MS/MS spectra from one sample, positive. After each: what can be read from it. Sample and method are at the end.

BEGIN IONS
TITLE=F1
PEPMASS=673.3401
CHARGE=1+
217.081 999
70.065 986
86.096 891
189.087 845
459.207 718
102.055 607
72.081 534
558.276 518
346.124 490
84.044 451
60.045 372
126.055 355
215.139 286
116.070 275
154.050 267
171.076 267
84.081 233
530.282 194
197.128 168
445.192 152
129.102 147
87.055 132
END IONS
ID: Ion C29H49N6O12+, likely [M+H]+ of C29H48N6O12; structure open. Eluted at 235 s.
Peak formulas, by exact mass: m/z 60.045 C2H6NO+; m/z 70.065 C4H8N+; m/z 72.081 C4H10N+; m/z 84.044 C4H6NO+; m/z 84.081 C5H10N+; m/z 86.096 C5H12N+; m/z 87.055 C3H7N2O+; m/z 102.055 C4H8NO2+; m/z 116.070 C5H10NO2+; m/z 126.055 C6H8NO2+; m/z 129.102 C6H13N2O+; m/z 154.050 C7H8NO3+; m/z 171.076 C7H11N2O3+; m/z 189.087 C7H13N2O4+; m/z 197.128 C10H17N2O2+; m/z 215.139 C10H19N2O3+; m/z 217.081 C8H13N2O5+; m/z 445.192 C18H29N4O9+; m/z 459.207 C19H31N4O9+; m/z 530.282 C23H40N5O9+; m/z 558.276 C24H40N5O10+

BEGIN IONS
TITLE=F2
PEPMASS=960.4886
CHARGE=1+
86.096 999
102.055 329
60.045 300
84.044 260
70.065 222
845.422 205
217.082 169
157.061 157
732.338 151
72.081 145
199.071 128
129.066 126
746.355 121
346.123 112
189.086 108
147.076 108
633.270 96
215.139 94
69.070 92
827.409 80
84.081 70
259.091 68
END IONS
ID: Ion C41H70N9O17+, likely [M+H]+ of C41H69N9O17; structure open. Eluted at 241 s.
Peak formulas, by exact mass: m/z 60.045 C2H6NO+; m/z 69.070 C5H9+; m/z 70.065 C4H8N+; m/z 72.081 C4H10N+; m/z 84.044 C4H6NO+; m/z 84.081 C5H10N+; m/z 86.096 C5H12N+; m/z 102.055 C4H8NO2+; m/z 129.066 C5H9N2O2+; m/z 147.076 C5H11N2O3+; m/z 157.061 C6H9N2O3+; m/z 189.086 C7H13N2O4+; m/z 199.071 C8H11N2O4+; m/z 215.139 C10H19N2O3+; m/z 217.082 C8H13N2O5+; m/z 259.091 C10H15N2O6+; m/z 845.422 C36H61N8O15+

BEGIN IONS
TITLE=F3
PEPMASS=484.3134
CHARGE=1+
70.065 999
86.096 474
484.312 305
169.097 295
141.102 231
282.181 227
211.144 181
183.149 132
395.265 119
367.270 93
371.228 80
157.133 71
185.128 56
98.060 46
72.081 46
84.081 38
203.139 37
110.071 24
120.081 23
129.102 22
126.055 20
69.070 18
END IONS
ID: Ion C23H42N5O6+, likely [M+H]+ of C23H41N5O6; structure open. Class: Polypeptides. Eluted at 243 s.
Peak formulas, by exact mass: m/z 70.065 C4H8N+; m/z 72.081 C4H10N+; m/z 86.096 C5H12N+; m/z 98.060 C5H8NO+; m/z 141.102 C7H13N2O+; m/z 157.133 C8H17N2O+; m/z 169.097 C8H13N2O2+; m/z 183.149 C10H19N2O+; m/z 185.128 C9H17N2O2+; m/z 211.144 C11H19N2O2+; m/z 282.181 C14H24N3O3+; m/z 367.270 C19H35N4O3+; m/z 371.228 C17H31N4O5+; m/z 395.265 C20H35N4O4+ (loss of C3H7NO2); m/z 484.312 C23H42N5O6+ (precursor)
Chance of each structure for C23H41N5O6 [M+H]+: CCC(C)C(N)C(=O)N1CCCC1C(=O)NC(C)C(=O)NC(C(=O)NC(C)C(=O)O)C(C)CC (in silico), p=0.09; CCC(C)C(NC(=O)C(C)NC(=O)C1CCCN1C(=O)C(N)CC(C)C)C(=O)NC(C)C(=O)O (in silico), p=0.03; other, p=0.88

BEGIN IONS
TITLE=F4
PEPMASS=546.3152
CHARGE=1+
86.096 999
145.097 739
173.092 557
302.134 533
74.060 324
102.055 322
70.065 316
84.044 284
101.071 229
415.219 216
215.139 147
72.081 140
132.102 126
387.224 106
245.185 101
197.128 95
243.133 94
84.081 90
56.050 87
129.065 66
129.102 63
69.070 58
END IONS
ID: Ion C24H44N5O9+, likely [M+H]+ of C24H43N5O9; structure open. Eluted at 244 s.
Peak formulas, by exact mass: m/z 56.050 C3H6N+; m/z 69.070 C5H9+; m/z 70.065 C4H8N+; m/z 72.081 C4H10N+; m/z 74.060 C3H8NO+; m/z 84.044 C4H6NO+; m/z 84.081 C5H10N+; m/z 86.096 C5H12N+; m/z 101.071 C4H9N2O+; m/z 102.055 C4H8NO2+; m/z 129.065 C5H9N2O2+; m/z 129.102 C6H13N2O+; m/z 132.102 C6H14NO2+; m/z 145.097 C6H13N2O2+; m/z 173.092 C7H13N2O3+; m/z 197.128 C10H17N2O2+; m/z 215.139 C10H19N2O3+; m/z 243.133 C11H19N2O4+; m/z 245.185 C12H25N2O3+; m/z 302.134 C12H20N3O6+; m/z 387.224 C17H31N4O6+; m/z 415.219 C18H31N4O7+

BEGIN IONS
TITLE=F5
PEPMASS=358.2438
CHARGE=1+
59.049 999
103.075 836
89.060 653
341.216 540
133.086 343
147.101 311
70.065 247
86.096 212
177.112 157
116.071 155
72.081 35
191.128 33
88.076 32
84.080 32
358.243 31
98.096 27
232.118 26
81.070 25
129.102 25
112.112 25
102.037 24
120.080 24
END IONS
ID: The ion is C15H36NO8+. Eluted at 245 s.
Peak formulas, by exact mass: m/z 59.049 C3H7O+; m/z 89.060 C4H9O2+; m/z 103.075 C5H11O2+; m/z 133.086 C6H13O3+; m/z 147.101 C7H15O3+; m/z 177.112 C8H17O4+; m/z 341.216 C15H33O8+ (loss of NH3); m/z 358.243 C15H36NO8+ (precursor)

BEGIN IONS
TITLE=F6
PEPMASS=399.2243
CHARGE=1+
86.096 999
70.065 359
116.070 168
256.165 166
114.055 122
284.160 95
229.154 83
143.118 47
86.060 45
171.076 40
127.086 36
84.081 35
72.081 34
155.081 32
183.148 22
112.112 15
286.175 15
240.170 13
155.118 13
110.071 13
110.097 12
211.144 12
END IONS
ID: Ion C18H31N4O6+, likely [M+H]+ of C18H30N4O6; structure open. Class: Polypeptides. Eluted at 248 s.
Peak formulas, by exact mass: m/z 70.065 C4H8N+; m/z 86.060 C4H8NO+; m/z 86.096 C5H12N+; m/z 114.055 C5H8NO2+; m/z 116.070 C5H10NO2+; m/z 143.118 C7H15N2O+; m/z 229.154 C11H21N2O3+; m/z 256.165 C12H22N3O3+; m/z 284.160 C13H22N3O4+

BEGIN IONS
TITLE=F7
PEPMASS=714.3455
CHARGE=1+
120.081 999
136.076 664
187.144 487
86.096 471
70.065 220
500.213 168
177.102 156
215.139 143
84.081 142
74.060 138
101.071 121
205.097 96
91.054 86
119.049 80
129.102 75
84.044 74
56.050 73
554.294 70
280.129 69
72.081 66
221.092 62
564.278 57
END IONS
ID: Ion C34H48N7O10+, likely [M+H]+ of C34H47N7O10; structure open. Eluted at 250 s.
Peak formulas, by exact mass: m/z 56.050 C3H6N+; m/z 70.065 C4H8N+; m/z 72.081 C4H10N+; m/z 74.060 C3H8NO+; m/z 84.044 C4H6NO+; m/z 84.081 C5H10N+; m/z 86.096 C5H12N+; m/z 91.054 C7H7+; m/z 101.071 C4H9N2O+; m/z 119.049 C8H7O+; m/z 120.081 C8H10N+; m/z 129.102 C6H13N2O+; m/z 136.076 C8H10NO+; m/z 177.102 C10H13N2O+; m/z 187.144 C9H19N2O2+; m/z 205.097 C11H13N2O2+; m/z 215.139 C10H19N2O3+; m/z 221.092 C11H13N2O3+; m/z 500.213 C24H30N5O7+
Chance of each structure for C34H47N7O10 [M+H]+: CC(C)CC(NC(=O)C(N)C(C)O)C(=O)NC(Cc1ccc(O)cc1)C(=O)NCC(=O)NC(Cc1ccccc1)C(=O)NC(CC(N)=O)C(=O)O (in silico), p=0.17; other, p=0.83

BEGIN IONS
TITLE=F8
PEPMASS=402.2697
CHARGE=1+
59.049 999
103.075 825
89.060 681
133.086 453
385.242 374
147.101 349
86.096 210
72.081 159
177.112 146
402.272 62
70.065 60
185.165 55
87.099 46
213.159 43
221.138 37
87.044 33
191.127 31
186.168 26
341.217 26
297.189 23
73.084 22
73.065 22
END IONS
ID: The ion is C17H40NO9+. Eluted at 253 s.
Peak formulas, by exact mass: m/z 59.049 C3H7O+; m/z 89.060 C4H9O2+; m/z 103.075 C5H11O2+; m/z 133.086 C6H13O3+; m/z 147.101 C7H15O3+; m/z 177.112 C8H17O4+; m/z 385.242 C17H37O9+ (loss of NH3); m/z 402.272 C17H40NO9+ (precursor)

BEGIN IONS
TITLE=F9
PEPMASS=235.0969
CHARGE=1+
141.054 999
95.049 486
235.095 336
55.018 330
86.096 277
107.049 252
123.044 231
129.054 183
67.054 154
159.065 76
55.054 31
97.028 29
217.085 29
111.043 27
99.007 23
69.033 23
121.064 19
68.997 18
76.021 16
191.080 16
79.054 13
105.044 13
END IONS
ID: Level 4: C13H15O4+. Eluted at 253 s.
Peak formulas, by exact mass: m/z 55.018 C3H3O+; m/z 67.054 C5H7+; m/z 95.049 C6H7O+; m/z 107.049 C7H7O+; m/z 123.044 C7H7O2+; m/z 129.054 C6H9O3+; m/z 141.054 C7H9O3+ (loss of C6H6O); m/z 159.065 C7H11O4+ (loss of C6H4); m/z 235.095 C13H15O4+ (precursor)

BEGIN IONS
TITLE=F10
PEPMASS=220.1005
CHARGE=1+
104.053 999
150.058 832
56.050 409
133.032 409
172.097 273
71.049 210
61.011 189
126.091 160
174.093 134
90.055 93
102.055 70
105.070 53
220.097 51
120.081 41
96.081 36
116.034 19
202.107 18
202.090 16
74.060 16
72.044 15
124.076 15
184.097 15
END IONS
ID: [M+H]+ of Met-C4:0 (C9H17NO3S); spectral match. CCCC(=O)NC(CCSC)C(=O)O. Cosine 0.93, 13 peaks. Eluted at 256 s.
Peak formulas, by exact mass: m/z 56.050 C3H6N+; m/z 61.011 C2H5S+; m/z 71.049 C4H7O+; m/z 74.060 C3H8NO+; m/z 96.081 C6H10N+; m/z 102.055 C4H8NO2+; m/z 104.053 C4H10NS+; m/z 126.091 C7H12NO+ (loss of C2H6O2S); m/z 133.032 C5H9O2S+ (loss of C4H9NO); m/z 150.058 C5H12NO2S+ (loss of C4H6O); m/z 172.097 C8H14NO3+ (loss of CH4S); m/z 202.090 C9H16NO2S+ (loss of H2O)

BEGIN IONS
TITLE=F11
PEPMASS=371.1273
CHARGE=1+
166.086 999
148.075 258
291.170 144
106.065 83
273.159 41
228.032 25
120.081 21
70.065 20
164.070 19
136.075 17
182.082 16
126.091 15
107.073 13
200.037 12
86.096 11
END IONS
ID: The ion is C16H23N2O6S+. This ion alone may not settle the call. Eluted at 262 s.
Peak formulas, by exact mass: m/z 106.065 C7H8N+; m/z 148.075 C9H10NO+; m/z 166.086 C9H12NO2+; m/z 273.159 C16H21N2O2+ (loss of H2O4S); m/z 291.170 C16H23N2O3+ (loss of SO3)

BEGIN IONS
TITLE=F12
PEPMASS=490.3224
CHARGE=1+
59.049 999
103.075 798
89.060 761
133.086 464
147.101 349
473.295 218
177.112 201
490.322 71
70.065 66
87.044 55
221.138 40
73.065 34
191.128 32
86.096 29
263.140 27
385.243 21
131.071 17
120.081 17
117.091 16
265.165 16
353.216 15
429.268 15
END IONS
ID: The ion is C21H48NO11+. Class: Organooxygen compounds. Eluted at 265 s.
Peak formulas, by exact mass: m/z 59.049 C3H7O+; m/z 87.044 C4H7O2+; m/z 89.060 C4H9O2+; m/z 103.075 C5H11O2+; m/z 133.086 C6H13O3+; m/z 147.101 C7H15O3+; m/z 177.112 C8H17O4+; m/z 473.295 C21H45O11+ (loss of NH3); m/z 490.322 C21H48NO11+ (precursor)

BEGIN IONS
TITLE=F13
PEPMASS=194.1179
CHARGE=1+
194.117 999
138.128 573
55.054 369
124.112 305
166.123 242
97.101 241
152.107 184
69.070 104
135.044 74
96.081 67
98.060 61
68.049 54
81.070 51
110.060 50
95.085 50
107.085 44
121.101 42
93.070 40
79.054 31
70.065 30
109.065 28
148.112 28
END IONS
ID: The ion is C11H16NO2+. Eluted at 270 s.
Peak formulas, by exact mass: m/z 55.054 C4H7+; m/z 68.049 C4H6N+; m/z 69.070 C5H9+; m/z 70.065 C4H8N+; m/z 79.054 C6H7+; m/z 81.070 C6H9+; m/z 93.070 C7H9+; m/z 95.085 C7H11+ (loss of C4H5NO2); m/z 96.081 C6H10N+ (loss of C5H6O2); m/z 97.101 C7H13+ (loss of C4H3NO2); m/z 98.060 C5H8NO+ (loss of C6H8O); m/z 107.085 C8H11+ (loss of C3H5NO2); m/z 109.065 C7H9O+ (loss of C4H7NO); m/z 110.060 C6H8NO+ (loss of C5H8O); m/z 121.101 C9H13+ (loss of C2H3NO2); m/z 124.112 C8H14N+ (loss of C3H2O2); m/z 135.044 C8H7O2+ (loss of C3H9N); m/z 138.128 C9H16N+ (loss of C2O2); m/z 148.112 C10H14N+ (loss of CH2O2); m/z 152.107 C9H14NO+ (loss of C2H2O); m/z 166.123 C10H16NO+ (loss of CO); m/z 194.117 C11H16NO2+ (precursor)

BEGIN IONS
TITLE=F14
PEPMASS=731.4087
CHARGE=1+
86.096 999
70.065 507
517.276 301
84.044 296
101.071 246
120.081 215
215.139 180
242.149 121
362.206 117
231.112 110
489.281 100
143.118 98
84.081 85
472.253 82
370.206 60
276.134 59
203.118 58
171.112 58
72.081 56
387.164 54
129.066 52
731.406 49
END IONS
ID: Ion C35H55N8O9+, likely [M+H]+ of C35H54N8O9; structure open. Eluted at 278 s.
Peak formulas, by exact mass: m/z 70.065 C4H8N+; m/z 72.081 C4H10N+; m/z 84.044 C4H6NO+; m/z 84.081 C5H10N+; m/z 86.096 C5H12N+; m/z 101.071 C4H9N2O+; m/z 120.081 C8H10N+; m/z 129.066 C5H9N2O2+; m/z 143.118 C7H15N2O+; m/z 171.112 C8H15N2O2+; m/z 203.118 C12H15N2O+; m/z 215.139 C10H19N2O3+; m/z 231.112 C13H15N2O2+; m/z 242.149 C11H20N3O3+; m/z 276.134 C14H18N3O3+; m/z 370.206 C15H32NO9+; m/z 517.276 C25H37N6O6+; m/z 731.406 C35H55N8O9+ (precursor)

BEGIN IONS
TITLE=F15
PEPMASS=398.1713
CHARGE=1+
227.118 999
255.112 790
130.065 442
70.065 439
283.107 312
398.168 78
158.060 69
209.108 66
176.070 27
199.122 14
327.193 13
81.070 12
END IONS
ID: Ion C21H24N3O5+, likely [M+H]+ of C21H23N3O5; structure open. Class: Carboxylic acids and derivatives. Eluted at 283 s.
Peak formulas, by exact mass: m/z 70.065 C4H8N+; m/z 130.065 C9H8N+; m/z 158.060 C10H8NO+; m/z 209.108 C14H13N2+; m/z 227.118 C14H15N2O+; m/z 255.112 C15H15N2O2+; m/z 283.107 C16H15N2O3+; m/z 398.168 C21H24N3O5+ (precursor)

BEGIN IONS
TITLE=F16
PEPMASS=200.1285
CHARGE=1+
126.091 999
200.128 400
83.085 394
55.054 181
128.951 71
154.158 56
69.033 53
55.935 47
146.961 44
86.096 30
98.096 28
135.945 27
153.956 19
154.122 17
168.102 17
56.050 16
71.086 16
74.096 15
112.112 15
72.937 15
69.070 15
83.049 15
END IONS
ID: Ion C10H18NO3+, likely [M+H]+ of C10H17NO3; structure open. Eluted at 284 s.
Peak formulas, by exact mass: m/z 55.054 C4H7+; m/z 69.033 C4H5O+; m/z 83.085 C6H11+; m/z 126.091 C7H12NO+ (loss of C3H6O2); m/z 200.128 C10H18NO3+ (precursor)

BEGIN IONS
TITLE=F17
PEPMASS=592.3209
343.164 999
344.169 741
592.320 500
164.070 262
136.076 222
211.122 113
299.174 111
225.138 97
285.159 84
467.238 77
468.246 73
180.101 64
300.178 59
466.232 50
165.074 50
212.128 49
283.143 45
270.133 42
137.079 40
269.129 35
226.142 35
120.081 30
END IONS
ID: Unassigned. Eluted at 301 s.

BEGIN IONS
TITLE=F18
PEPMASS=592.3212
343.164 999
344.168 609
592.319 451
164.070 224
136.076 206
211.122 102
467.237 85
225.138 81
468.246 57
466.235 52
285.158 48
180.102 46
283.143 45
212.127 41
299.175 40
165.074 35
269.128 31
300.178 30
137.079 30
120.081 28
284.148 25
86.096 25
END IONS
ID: Unknown. Eluted at 305 s.

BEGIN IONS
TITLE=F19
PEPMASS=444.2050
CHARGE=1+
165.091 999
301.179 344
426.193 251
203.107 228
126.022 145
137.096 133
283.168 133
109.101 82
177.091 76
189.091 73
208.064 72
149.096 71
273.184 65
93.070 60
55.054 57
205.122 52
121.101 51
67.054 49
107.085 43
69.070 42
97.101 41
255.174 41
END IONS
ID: Tentative composition C21H34NO7S+. This ion alone may not settle the call. Eluted at 315 s.
Peak formulas, by exact mass: m/z 55.054 C4H7+; m/z 67.054 C5H7+; m/z 69.070 C5H9+; m/z 93.070 C7H9+; m/z 97.101 C7H13+; m/z 107.085 C8H11+; m/z 109.101 C8H13+; m/z 121.101 C9H13+; m/z 126.022 C2H8NO3S+; m/z 137.096 C9H13O+; m/z 149.096 C10H13O+; m/z 165.091 C10H13O2+; m/z 177.091 C11H13O2+; m/z 189.091 C12H13O2+; m/z 203.107 C13H15O2+; m/z 205.122 C13H17O2+; m/z 208.064 C7H14NO4S+; m/z 255.174 C18H23O+; m/z 273.184 C18H25O2+; m/z 283.168 C19H23O2+; m/z 301.179 C19H25O3+; m/z 426.193 C21H32NO6S+ (loss of H2O)

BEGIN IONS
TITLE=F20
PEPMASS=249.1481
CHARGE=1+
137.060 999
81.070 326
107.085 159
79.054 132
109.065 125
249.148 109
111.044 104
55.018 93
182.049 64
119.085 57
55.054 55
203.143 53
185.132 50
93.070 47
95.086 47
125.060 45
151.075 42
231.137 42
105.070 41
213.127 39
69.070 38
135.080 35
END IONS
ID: The ion is C15H21O3+. Eluted at 325 s.
Peak formulas, by exact mass: m/z 55.018 C3H3O+; m/z 55.054 C4H7+; m/z 79.054 C6H7+; m/z 81.070 C6H9+; m/z 93.070 C7H9+; m/z 95.086 C7H11+; m/z 105.070 C8H9+; m/z 107.085 C8H11+; m/z 109.065 C7H9O+; m/z 111.044 C6H7O2+; m/z 119.085 C9H11+; m/z 125.060 C7H9O2+; m/z 137.060 C8H9O2+; m/z 151.075 C9H11O2+ (loss of C6H10O); m/z 185.132 C14H17+ (loss of CH2O2 + H2O); m/z 203.143 C14H19O+ (loss of CH2O2); m/z 231.137 C15H19O2+ (loss of H2O); m/z 249.148 C15H21O3+ (precursor)

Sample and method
Sample origin: Mus musculus
Acquired on: Q Exactive
Study: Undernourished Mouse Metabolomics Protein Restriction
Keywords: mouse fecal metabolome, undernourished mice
